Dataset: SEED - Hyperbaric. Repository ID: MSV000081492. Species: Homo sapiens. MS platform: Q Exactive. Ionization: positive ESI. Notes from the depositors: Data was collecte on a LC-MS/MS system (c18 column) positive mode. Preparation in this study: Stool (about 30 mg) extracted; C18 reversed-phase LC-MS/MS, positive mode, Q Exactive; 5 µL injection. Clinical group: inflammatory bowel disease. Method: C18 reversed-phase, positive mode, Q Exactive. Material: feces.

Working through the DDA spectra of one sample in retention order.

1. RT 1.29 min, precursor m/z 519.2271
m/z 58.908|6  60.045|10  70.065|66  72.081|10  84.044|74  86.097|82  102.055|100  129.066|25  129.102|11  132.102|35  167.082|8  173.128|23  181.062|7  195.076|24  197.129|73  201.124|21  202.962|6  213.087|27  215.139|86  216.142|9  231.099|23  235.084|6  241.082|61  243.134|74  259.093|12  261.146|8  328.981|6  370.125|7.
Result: Ion C21H35N4O11+, likely [M+H]+ of C21H34N4O11; structure open.
Peak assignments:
- m/z 370.125 C15H20N3O8+
- m/z 261.146 C11H21N2O5+
- m/z 259.093 C10H15N2O6+
- m/z 243.134 C11H19N2O4+
- m/z 241.082 C10H13N2O5+
- m/z 231.099 C9H15N2O5+
- m/z 215.139 C10H19N2O3+
- m/z 213.087 C9H13N2O4+
- m/z 201.124 C9H17N2O3+
- m/z 197.129 C10H17N2O2+
- m/z 195.076 C9H11N2O3+
- m/z 181.062 C8H9N2O3+
- m/z 173.128 C8H17N2O2+
- m/z 167.082 C8H11N2O2+
- m/z 132.102 C6H14NO2+
- m/z 129.102 C6H13N2O+
- m/z 129.066 C5H9N2O2+
- m/z 102.055 C4H8NO2+
- m/z 86.097 C5H12N+
- m/z 84.044 C4H6NO+
- m/z 72.081 C4H10N+
- m/z 70.065 C4H8N+
- m/z 60.045 C2H6NO+
Candidates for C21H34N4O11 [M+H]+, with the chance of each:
- CC(C)CC(NC(=O)C(CCC(=O)O)NC(=O)C(CCC(=O)O)NC(=O)C(N)CCC(=O)O)C(=O)O (in silico) (9%)
- CCC(C)C(NC(=O)C(CCC(=O)O)NC(=O)C(CCC(=O)O)NC(=O)C(N)CCC(=O)O)C(=O)O (in silico) (6%)
- something else (85%)

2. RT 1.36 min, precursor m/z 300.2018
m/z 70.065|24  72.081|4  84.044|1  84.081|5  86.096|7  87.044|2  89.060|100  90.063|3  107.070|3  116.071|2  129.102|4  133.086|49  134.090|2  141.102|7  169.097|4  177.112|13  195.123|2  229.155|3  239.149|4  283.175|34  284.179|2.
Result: Ion formula C12H30NO7+; adduct and structure open. Likely class: Organooxygen compounds.
Peak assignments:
- m/z 283.175 C12H27O7+
- m/z 133.086 C6H13O3+
- m/z 89.060 C4H9O2+

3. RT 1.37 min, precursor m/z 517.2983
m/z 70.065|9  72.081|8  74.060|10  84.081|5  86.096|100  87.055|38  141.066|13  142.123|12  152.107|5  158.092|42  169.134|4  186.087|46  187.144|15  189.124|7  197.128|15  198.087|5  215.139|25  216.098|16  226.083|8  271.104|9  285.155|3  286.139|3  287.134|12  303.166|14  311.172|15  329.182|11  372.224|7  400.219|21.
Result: Ion C22H41N6O8+, likely [M+H]+ of C22H40N6O8; structure open. Likely class: Carboxylic acids and derivatives.
Peak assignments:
- m/z 400.219 C17H30N5O6+
- m/z 372.224 C16H30N5O5+
- m/z 329.182 C14H25N4O5+
- m/z 303.166 C12H23N4O5+
- m/z 287.134 C11H19N4O5+
- m/z 271.104 C10H15N4O5+
- m/z 226.083 C9H12N3O4+
- m/z 216.098 C8H14N3O4+
- m/z 215.139 C10H19N2O3+
- m/z 198.087 C8H12N3O3+
- m/z 197.128 C10H17N2O2+
- m/z 189.124 C8H17N2O3+
- m/z 187.144 C9H19N2O2+
- m/z 186.087 C7H12N3O3+
- m/z 169.134 C9H17N2O+
- m/z 158.092 C6H12N3O2+
- m/z 152.107 C9H14NO+
- m/z 142.123 C8H16NO+
- m/z 141.066 C6H9N2O2+
- m/z 87.055 C3H7N2O+
- m/z 86.096 C5H12N+
- m/z 84.081 C5H10N+
- m/z 74.060 C3H8NO+
- m/z 72.081 C4H10N+
- m/z 70.065 C4H8N+
Candidates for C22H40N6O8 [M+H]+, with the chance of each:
- CC(C)CC(N)C(=O)NC(C(=O)NC(CC(N)=O)C(=O)NC(C)C(=O)NC(C(=O)O)C(C)C)C(C)O (in silico) (10%)
- something else (90%)

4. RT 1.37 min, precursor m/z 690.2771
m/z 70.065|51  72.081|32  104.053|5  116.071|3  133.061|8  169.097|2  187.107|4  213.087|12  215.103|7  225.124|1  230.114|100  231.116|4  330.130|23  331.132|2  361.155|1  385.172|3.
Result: Ion C27H44N7O12S+, likely [M+H]+ of C27H43N7O12S; structure open.
Peak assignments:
- m/z 230.114 C9H16N3O4+
- m/z 215.103 C9H15N2O4+
- m/z 213.087 C9H13N2O4+
- m/z 133.061 C4H9N2O3+
- m/z 104.053 C4H10NS+
- m/z 72.081 C4H10N+
- m/z 70.065 C4H8N+

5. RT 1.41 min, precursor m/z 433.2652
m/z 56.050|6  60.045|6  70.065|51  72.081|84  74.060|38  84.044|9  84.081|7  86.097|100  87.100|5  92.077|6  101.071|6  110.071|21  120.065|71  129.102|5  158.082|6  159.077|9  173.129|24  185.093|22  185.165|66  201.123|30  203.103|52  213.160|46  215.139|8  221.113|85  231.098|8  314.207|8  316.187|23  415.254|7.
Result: Ion C19H37N4O7+, likely [M+H]+ of C19H36N4O7; structure open. Likely class: Polypeptides.
Peak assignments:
- m/z 415.254 C19H35N4O6+
- m/z 316.187 C14H26N3O5+
- m/z 314.207 C15H28N3O4+
- m/z 231.098 C9H15N2O5+
- m/z 221.113 C8H17N2O5+
- m/z 215.139 C10H19N2O3+
- m/z 213.160 C11H21N2O2+
- m/z 203.103 C8H15N2O4+
- m/z 201.123 C9H17N2O3+
- m/z 185.165 C10H21N2O+
- m/z 185.093 C8H13N2O3+
- m/z 173.129 C8H17N2O2+
- m/z 159.077 C6H11N2O3+
- m/z 158.082 C7H12NO3+
- m/z 129.102 C6H13N2O+
- m/z 120.065 C4H10NO3+
- m/z 110.071 C5H8N3+
- m/z 101.071 C4H9N2O+
- m/z 86.097 C5H12N+
- m/z 84.081 C5H10N+
- m/z 84.044 C4H6NO+
- m/z 74.060 C3H8NO+
- m/z 72.081 C4H10N+
- m/z 70.065 C4H8N+
- m/z 60.045 C2H6NO+
- m/z 56.050 C3H6N+

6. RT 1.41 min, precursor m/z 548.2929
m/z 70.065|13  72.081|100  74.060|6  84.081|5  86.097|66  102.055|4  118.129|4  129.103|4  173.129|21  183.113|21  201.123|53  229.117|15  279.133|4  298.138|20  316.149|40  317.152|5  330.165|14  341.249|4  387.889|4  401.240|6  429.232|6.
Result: Ion C23H42N5O10+, likely [M+H]+ of C23H41N5O10; structure open.
Peak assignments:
- m/z 401.240 C18H33N4O6+
- m/z 330.165 C14H24N3O6+
- m/z 316.149 C13H22N3O6+
- m/z 298.138 C13H20N3O5+
- m/z 201.123 C9H17N2O3+
- m/z 183.113 C9H15N2O2+
- m/z 173.129 C8H17N2O2+
- m/z 102.055 C4H8NO2+
- m/z 86.097 C5H12N+
- m/z 84.081 C5H10N+
- m/z 74.060 C3H8NO+
- m/z 72.081 C4H10N+
- m/z 70.065 C4H8N+

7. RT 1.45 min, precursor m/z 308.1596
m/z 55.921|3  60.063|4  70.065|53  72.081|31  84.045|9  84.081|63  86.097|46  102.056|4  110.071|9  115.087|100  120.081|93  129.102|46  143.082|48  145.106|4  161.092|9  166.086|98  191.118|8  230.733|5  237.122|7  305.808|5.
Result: Ion C15H22N3O4+, likely [M+H]+ of C15H21N3O4; structure open.
Peak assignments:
- m/z 191.118 C11H15N2O+
- m/z 166.086 C9H12NO2+
- m/z 161.092 C6H13N2O3+
- m/z 143.082 C6H11N2O2+
- m/z 129.102 C6H13N2O+
- m/z 120.081 C8H10N+
- m/z 115.087 C5H11N2O+
- m/z 110.071 C5H8N3+
- m/z 102.056 C4H8NO2+
- m/z 86.097 C5H12N+
- m/z 84.081 C5H10N+
- m/z 84.045 C4H6NO+
- m/z 72.081 C4H10N+
- m/z 70.065 C4H8N+

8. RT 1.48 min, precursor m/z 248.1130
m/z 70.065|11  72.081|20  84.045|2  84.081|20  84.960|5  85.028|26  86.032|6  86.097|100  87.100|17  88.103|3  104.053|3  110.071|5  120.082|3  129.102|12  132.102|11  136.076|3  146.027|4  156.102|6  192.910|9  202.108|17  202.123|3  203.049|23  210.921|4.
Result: Ion C10H18NO6+, likely [M+H]+ of C10H17NO6; structure open.
Peak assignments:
- m/z 202.108 C9H16NO4+
- m/z 156.102 C8H14NO2+
- m/z 132.102 C6H14NO2+
- m/z 86.097 C5H12N+
- m/z 85.028 C4H5O2+
- m/z 84.081 C5H10N+
- m/z 72.081 C4H10N+
- m/z 70.065 C4H8N+

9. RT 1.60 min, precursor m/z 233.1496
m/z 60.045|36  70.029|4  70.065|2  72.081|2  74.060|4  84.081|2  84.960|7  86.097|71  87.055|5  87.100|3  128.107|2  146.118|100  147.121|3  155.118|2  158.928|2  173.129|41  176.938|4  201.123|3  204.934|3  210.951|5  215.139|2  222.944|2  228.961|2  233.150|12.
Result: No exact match. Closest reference: Ser-Ile, CCC(C)C(NC(=O)C(N)CO)C(=O)O ([M+H]+ 219.1339), shifted by +14.0157 (+CH2). Formula C10H20N2O4, [M+H]+. Probably one more CH2 (methylated form or homolog); the site is not known. The formula is firmer than the structure.
Peak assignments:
- m/z 233.150 precursor
- m/z 215.139 C10H19N2O3+
- m/z 201.123 C9H17N2O3+
- m/z 173.129 C8H17N2O2+
- m/z 155.118 C8H15N2O+
- m/z 146.118 C7H16NO2+
- m/z 128.107 C7H14NO+
- m/z 87.055 C3H7N2O+
- m/z 86.097 C5H12N+
- m/z 84.081 C5H10N+
- m/z 74.060 C3H8NO+
- m/z 72.081 C4H10N+
- m/z 70.065 C4H8N+
- m/z 60.045 C2H6NO+

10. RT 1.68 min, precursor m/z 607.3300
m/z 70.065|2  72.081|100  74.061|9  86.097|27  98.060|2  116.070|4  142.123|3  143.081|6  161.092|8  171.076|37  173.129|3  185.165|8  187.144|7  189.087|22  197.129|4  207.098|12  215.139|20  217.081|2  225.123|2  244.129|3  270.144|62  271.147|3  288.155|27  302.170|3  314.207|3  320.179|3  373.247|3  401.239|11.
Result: Ion C25H47N6O11+, likely [M+H]+ of C25H46N6O11; structure open.
Peak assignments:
- m/z 288.155 C12H22N3O5+
- m/z 270.144 C12H20N3O4+
- m/z 215.139 C10H19N2O3+
- m/z 207.098 C7H15N2O5+
- m/z 189.087 C7H13N2O4+
- m/z 187.144 C9H19N2O2+
- m/z 185.165 C10H21N2O+
- m/z 171.076 C7H11N2O3+
- m/z 161.092 C6H13N2O3+
- m/z 143.081 C6H11N2O2+
- m/z 86.097 C5H12N+
- m/z 74.061 C3H8NO+
- m/z 72.081 C4H10N+

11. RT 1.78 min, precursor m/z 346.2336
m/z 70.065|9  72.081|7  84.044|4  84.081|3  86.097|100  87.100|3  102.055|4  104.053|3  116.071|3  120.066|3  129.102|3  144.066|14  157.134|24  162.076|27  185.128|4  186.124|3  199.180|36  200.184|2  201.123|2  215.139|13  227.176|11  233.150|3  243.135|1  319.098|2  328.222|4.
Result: Ion C16H32N3O5+, likely [M+H]+ of C16H31N3O5; structure open.
Peak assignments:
- m/z 328.222 C16H30N3O4+
- m/z 227.176 C12H23N2O2+
- m/z 215.139 C10H19N2O3+
- m/z 199.180 C11H23N2O+
- m/z 185.128 C9H17N2O2+
- m/z 162.076 C6H12NO4+
- m/z 157.134 C8H17N2O+
- m/z 144.066 C6H10NO3+
- m/z 86.097 C5H12N+
- m/z 72.081 C4H10N+
- m/z 70.065 C4H8N+

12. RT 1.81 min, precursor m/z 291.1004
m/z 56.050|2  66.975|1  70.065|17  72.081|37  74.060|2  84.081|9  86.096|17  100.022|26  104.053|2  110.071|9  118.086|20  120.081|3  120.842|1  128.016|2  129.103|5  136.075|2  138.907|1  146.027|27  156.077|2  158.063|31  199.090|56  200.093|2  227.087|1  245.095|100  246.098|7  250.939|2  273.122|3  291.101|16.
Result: Ion C11H19N2O5S+, likely [M+H]+ of C11H18N2O5S; structure open.
Peak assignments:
- m/z 291.101 precursor
- m/z 245.095 C10H17N2O3S+
- m/z 199.090 C9H15N2OS+
- m/z 158.063 C7H12NOS+
- m/z 146.027 C5H8NO2S+
- m/z 129.103 C6H13N2O+
- m/z 118.086 C5H12NO2+
- m/z 100.022 C4H6NS+
- m/z 86.096 C5H12N+
- m/z 84.081 C5H10N+
- m/z 72.081 C4H10N+
- m/z 70.065 C4H8N+
Candidates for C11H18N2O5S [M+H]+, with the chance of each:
- CC(C)C(NC(=O)C1CSCC(C(=O)O)N1)C(=O)O (in silico) (19%)
- something else (81%)

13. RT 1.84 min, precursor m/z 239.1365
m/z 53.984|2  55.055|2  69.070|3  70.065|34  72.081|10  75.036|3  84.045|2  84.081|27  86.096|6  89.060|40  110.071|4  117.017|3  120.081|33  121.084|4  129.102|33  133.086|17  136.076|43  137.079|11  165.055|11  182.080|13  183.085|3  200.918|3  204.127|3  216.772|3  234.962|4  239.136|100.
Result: Ion C10H20N2NaO3+, likely [M+Na]+ of C10H20N2O3; structure open. Likely class: Carboxylic acids and derivatives. This ion alone may not settle the call.
Peak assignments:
- m/z 239.136 precursor
- m/z 136.076 C8H10NO+
- m/z 133.086 C6H13O3+
- m/z 129.102 C6H13N2O+
- m/z 120.081 C8H10N+
- m/z 89.060 C4H9O2+
- m/z 86.096 C5H12N+
- m/z 84.081 C5H10N+
- m/z 84.045 C4H6NO+
- m/z 72.081 C4H10N+
- m/z 70.065 C4H8N+
- m/z 69.070 C5H9+
- m/z 55.055 C4H7+

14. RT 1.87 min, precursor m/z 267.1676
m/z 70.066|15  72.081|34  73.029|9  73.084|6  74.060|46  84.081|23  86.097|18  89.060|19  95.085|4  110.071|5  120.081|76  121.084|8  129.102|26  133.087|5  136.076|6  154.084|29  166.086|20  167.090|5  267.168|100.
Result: Ion C12H24N2NaO3+, likely [M+Na]+ of C12H24N2O3; structure open. Likely class: Carboxylic acids and derivatives.
Peak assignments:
- m/z 267.168 precursor
- m/z 166.086 C9H12NO2+
- m/z 154.084 C6H13NNaO2+
- m/z 136.076 C8H10NO+
- m/z 129.102 C6H13N2O+
- m/z 120.081 C8H10N+
- m/z 95.085 C7H11+
- m/z 86.097 C5H12N+
- m/z 84.081 C5H10N+
- m/z 74.060 C3H8NO+
- m/z 73.029 C3H5O2+
- m/z 72.081 C4H10N+
- m/z 70.066 C4H8N+
Candidates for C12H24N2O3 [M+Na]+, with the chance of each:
- Leucylleucine, CC(C)CC(N)C(=O)NC(CC(C)C)C(=O)O (21%)
- Isoleucylisoleucine, CCC(C)C(N)C(=O)NC(C(=O)O)C(C)CC (9%)
- H-Ile-Leu-OH, CCC(C)C(N)C(=O)NC(CC(C)C)C(=O)O (7%)
- H-Leu-Ile-OH, CCC(C)C(NC(=O)C(N)CC(C)C)C(=O)O (5%)
- something else (58%)

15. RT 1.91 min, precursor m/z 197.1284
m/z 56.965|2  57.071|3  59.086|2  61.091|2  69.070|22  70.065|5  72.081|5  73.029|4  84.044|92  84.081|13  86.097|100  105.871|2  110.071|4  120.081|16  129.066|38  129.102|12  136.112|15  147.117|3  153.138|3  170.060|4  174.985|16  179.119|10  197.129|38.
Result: Ion formula C10H17N2O2+; adduct and structure open. Likely class: Carboxylic acids and derivatives.
Peak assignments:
- m/z 197.129 precursor
- m/z 179.119 C10H15N2O+
- m/z 136.112 C9H14N+
- m/z 129.102 C6H13N2O+
- m/z 129.066 C5H9N2O2+
- m/z 120.081 C8H10N+
- m/z 86.097 C5H12N+
- m/z 84.081 C5H10N+
- m/z 84.044 C4H6NO+
- m/z 73.029 C3H5O2+
- m/z 72.081 C4H10N+
- m/z 70.065 C4H8N+
- m/z 69.070 C5H9+

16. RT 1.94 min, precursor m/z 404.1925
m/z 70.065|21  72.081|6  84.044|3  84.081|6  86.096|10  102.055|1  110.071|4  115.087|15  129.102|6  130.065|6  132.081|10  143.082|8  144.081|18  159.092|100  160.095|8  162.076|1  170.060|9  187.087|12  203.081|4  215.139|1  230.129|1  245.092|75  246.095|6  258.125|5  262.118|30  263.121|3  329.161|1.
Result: Ion C19H26N5O5+, likely [M+H]+ of C19H25N5O5; structure open. Likely class: Polypeptides.
Peak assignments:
- m/z 262.118 C13H16N3O3+
- m/z 258.125 C14H16N3O2+
- m/z 245.092 C13H13N2O3+
- m/z 203.081 C11H11N2O2+
- m/z 187.087 C11H11N2O+
- m/z 170.060 C11H8NO+
- m/z 159.092 C10H11N2+
- m/z 144.081 C10H10N+
- m/z 143.082 C6H11N2O2+
- m/z 132.081 C9H10N+
- m/z 130.065 C9H8N+
- m/z 129.102 C6H13N2O+
- m/z 115.087 C5H11N2O+
- m/z 110.071 C5H8N3+
- m/z 86.096 C5H12N+
- m/z 84.081 C5H10N+
- m/z 72.081 C4H10N+
- m/z 70.065 C4H8N+
Candidates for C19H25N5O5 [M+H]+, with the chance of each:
- CC(N)C(=O)NC(C)C(=O)NC(Cc1c[nH]c2ccccc12)C(=O)NCC(=O)O (in silico) (22%)
- something else (78%)

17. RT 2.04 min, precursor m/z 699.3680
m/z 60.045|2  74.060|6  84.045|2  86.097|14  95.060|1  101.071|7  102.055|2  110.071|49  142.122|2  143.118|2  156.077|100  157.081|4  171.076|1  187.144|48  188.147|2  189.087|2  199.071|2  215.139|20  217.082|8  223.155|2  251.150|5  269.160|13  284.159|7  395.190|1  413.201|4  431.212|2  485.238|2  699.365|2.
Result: Ion C30H51N8O11+, likely [M+H]+ of C30H50N8O11; structure open.
Peak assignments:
- m/z 699.365 precursor
- m/z 251.150 C12H19N4O2+
- m/z 217.082 C8H13N2O5+
- m/z 215.139 C10H19N2O3+
- m/z 187.144 C9H19N2O2+
- m/z 156.077 C6H10N3O2+
- m/z 110.071 C5H8N3+
- m/z 101.071 C4H9N2O+
- m/z 86.097 C5H12N+
- m/z 74.060 C3H8NO+

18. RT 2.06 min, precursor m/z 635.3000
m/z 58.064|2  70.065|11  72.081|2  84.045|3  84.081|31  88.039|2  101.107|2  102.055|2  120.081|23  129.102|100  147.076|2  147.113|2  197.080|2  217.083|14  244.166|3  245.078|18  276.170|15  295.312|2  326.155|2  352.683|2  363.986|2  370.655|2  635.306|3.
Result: Ion formula C29H43N6O10+; adduct and structure open. Likely class: Polypeptides.
Peak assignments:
- m/z 635.306 precursor
- m/z 276.170 C15H22N3O2+
- m/z 217.083 C9H9N6O+
- m/z 129.102 C6H13N2O+
- m/z 120.081 C8H10N+
- m/z 84.081 C5H10N+
- m/z 70.065 C4H8N+

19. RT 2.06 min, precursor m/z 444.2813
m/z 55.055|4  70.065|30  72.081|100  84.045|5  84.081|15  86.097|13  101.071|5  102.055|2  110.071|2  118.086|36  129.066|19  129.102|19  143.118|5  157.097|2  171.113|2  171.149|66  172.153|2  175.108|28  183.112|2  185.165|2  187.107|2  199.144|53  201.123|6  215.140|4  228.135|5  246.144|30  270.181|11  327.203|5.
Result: Ion C20H38N5O6+, likely [M+H]+ of C20H37N5O6; structure open. Likely class: Polypeptides.
Peak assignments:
- m/z 327.203 C15H27N4O4+
- m/z 270.181 C13H24N3O3+
- m/z 246.144 C10H20N3O4+
- m/z 228.135 C10H18N3O3+
- m/z 215.140 C10H19N2O3+
- m/z 201.123 C9H17N2O3+
- m/z 199.144 C10H19N2O2+
- m/z 175.108 C7H15N2O3+
- m/z 171.149 C9H19N2O+
- m/z 143.118 C7H15N2O+
- m/z 129.102 C6H13N2O+
- m/z 129.066 C5H9N2O2+
- m/z 118.086 C5H12NO2+
- m/z 101.071 C4H9N2O+
- m/z 86.097 C5H12N+
- m/z 84.081 C5H10N+
- m/z 84.045 C4H6NO+
- m/z 72.081 C4H10N+
- m/z 70.065 C4H8N+
- m/z 55.055 C4H7+
Candidates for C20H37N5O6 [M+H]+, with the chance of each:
- CC(NC(=O)C(NC(=O)C(N)C(C)C)C(C)C)C(=O)NCC(=O)NC(C(=O)O)C(C)C (in silico) (21%)
- something else (79%)

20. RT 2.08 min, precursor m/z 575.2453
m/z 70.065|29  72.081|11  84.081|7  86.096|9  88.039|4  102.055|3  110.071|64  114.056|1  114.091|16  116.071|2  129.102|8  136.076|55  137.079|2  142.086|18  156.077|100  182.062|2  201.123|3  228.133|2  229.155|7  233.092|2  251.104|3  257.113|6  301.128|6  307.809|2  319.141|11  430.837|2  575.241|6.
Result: Ion C26H35N6O9+, likely [M+H]+ of C26H34N6O9; structure open. Likely class: Polypeptides.
Peak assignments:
- m/z 575.241 precursor
- m/z 319.141 C15H19N4O4+
- m/z 229.155 C11H21N2O3+
- m/z 156.077 C6H10N3O2+
- m/z 142.086 C7H12NO2+
- m/z 136.076 C8H10NO+
- m/z 129.102 C6H13N2O+
- m/z 114.091 C6H12NO+
- m/z 110.071 C5H8N3+
- m/z 86.096 C5H12N+
- m/z 84.081 C5H10N+
- m/z 72.081 C4H10N+
- m/z 70.065 C4H8N+
Candidates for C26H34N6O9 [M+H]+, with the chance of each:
- CC(=O)NC(C(=O)NC(CC(=O)O)C(=O)NC(Cc1ccc(O)cc1)C(=O)NC(Cc1cnc[nH]1)C(=O)O)C(C)C (in silico) (11%)
- something else (89%)

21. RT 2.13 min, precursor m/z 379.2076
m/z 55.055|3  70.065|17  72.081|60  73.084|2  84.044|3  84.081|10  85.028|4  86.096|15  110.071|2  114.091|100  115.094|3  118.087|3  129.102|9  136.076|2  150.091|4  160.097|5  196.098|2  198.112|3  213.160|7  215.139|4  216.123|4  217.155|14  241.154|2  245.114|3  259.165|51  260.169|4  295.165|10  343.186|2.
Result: Ion C16H31N2O8+, likely [M+H]+ of C16H30N2O8; structure open. Likely class: Carboxylic acids and derivatives.
Peak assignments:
- m/z 295.165 C15H23N2O4+
- m/z 259.165 C12H23N2O4+
- m/z 217.155 C10H21N2O3+
- m/z 216.123 C10H18NO4+
- m/z 213.160 C11H21N2O2+
- m/z 160.097 C7H14NO3+
- m/z 150.091 C9H12NO+
- m/z 129.102 C6H13N2O+
- m/z 114.091 C6H12NO+
- m/z 86.096 C5H12N+
- m/z 84.081 C5H10N+
- m/z 72.081 C4H10N+
- m/z 70.065 C4H8N+

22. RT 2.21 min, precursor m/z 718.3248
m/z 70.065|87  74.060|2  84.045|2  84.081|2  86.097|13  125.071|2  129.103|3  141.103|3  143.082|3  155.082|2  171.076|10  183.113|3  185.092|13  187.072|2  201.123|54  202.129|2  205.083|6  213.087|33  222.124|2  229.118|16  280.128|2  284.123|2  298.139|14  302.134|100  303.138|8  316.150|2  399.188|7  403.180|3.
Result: Ion C29H48N7O14+, likely [M+H]+ of C29H47N7O14; structure open. Likely class: Polypeptides.
Peak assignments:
- m/z 399.188 C17H27N4O7+
- m/z 302.134 C12H20N3O6+
- m/z 298.139 C13H20N3O5+
- m/z 229.118 C10H17N2O4+
- m/z 213.087 C9H13N2O4+
- m/z 205.083 C8H9N6O+
- m/z 201.123 C9H17N2O3+
- m/z 185.092 C8H13N2O3+
- m/z 171.076 C7H11N2O3+
- m/z 86.097 C5H12N+
- m/z 70.065 C4H8N+
Candidates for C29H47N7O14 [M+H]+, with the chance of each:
- CC(C)CC(NC(=O)C(N)CC(=O)O)C(=O)NC(CO)C(=O)NC(C(=O)N1CCCC1C(=O)NC(CC(=O)O)C(=O)NC(C)C(=O)O)C(C)O (in silico) (14%)
- something else (86%)
